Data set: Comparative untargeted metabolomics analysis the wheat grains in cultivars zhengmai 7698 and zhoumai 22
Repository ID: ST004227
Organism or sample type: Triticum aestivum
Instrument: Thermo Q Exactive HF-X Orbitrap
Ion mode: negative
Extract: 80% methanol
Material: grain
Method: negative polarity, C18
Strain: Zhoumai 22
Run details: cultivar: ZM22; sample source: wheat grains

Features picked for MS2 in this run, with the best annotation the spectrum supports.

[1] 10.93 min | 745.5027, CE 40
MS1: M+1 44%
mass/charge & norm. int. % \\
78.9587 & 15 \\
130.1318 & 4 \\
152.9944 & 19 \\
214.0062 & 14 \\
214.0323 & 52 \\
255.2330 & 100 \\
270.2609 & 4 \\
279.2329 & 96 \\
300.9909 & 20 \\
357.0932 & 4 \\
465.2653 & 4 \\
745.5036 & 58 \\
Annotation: phosphatidylglycerol (or its isomer BMP); PG 16:0_18:2; C40H75O10P; [M-H]-.
Peaks: 745.5036 = C40H74O10P- precursor; 357.0932 = C12H22O10P-; 152.9944 = C3H6O5P-; 78.9587 = O3P-

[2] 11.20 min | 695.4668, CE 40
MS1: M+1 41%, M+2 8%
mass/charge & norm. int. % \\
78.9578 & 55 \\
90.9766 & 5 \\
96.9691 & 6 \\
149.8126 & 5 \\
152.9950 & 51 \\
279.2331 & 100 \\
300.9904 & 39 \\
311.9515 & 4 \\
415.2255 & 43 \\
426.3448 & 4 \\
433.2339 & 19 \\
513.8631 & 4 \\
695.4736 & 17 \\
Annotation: phosphatidic acid; PA 18:2_18:2; C39H69O8P; [M-H]-.
Peaks: 433.2339 = C21H38O7P-; 152.9950 = C3H6O5P-; 96.9691 = H2O4P-; 78.9578 = O3P-

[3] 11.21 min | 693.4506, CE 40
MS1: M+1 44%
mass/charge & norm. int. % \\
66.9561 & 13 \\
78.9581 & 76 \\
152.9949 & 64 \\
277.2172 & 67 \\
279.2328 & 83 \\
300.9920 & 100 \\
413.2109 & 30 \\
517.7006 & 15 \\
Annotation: phosphatidic acid; PA 18:2_18:3; C39H67O8P; [M-H]-.
Peaks: 152.9949 = C3H6O5P-; 78.9581 = O3P-

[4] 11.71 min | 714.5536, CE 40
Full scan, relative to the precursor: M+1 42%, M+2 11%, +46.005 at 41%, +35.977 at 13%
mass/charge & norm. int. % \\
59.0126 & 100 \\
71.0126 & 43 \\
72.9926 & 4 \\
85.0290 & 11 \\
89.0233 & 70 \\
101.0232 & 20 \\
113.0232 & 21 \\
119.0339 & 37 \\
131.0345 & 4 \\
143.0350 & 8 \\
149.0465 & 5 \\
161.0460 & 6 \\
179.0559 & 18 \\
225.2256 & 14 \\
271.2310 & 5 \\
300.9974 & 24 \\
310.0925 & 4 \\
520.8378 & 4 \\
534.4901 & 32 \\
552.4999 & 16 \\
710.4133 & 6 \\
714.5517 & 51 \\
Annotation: C40H76NO9-; most likely C40H77NO9 as [M-H]-. No structure assigned. Estimated probability 0.93.
Peaks: 714.5517 = C40H76NO9- precursor; 143.0350 = C6H7O4-; 119.0339 = C4H7O4-; 113.0232 = C5H5O3-; 101.0232 = C4H5O3-; 89.0233 = C3H5O3-; 85.0290 = C4H5O2-; 71.0126 = C3H3O2-; 59.0126 = C2H3O2-

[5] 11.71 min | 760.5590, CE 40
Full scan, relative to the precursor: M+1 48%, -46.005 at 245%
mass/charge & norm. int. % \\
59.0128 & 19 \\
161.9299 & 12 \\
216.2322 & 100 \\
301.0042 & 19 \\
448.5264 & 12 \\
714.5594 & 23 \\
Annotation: Ion formula C41H78NO11-; adduct and structure open. Another ion of the same compound would help confirm this. Estimated probability 0.91.
Peaks: 216.2322 = C13H30NO-; 59.0128 = C2H3O2-
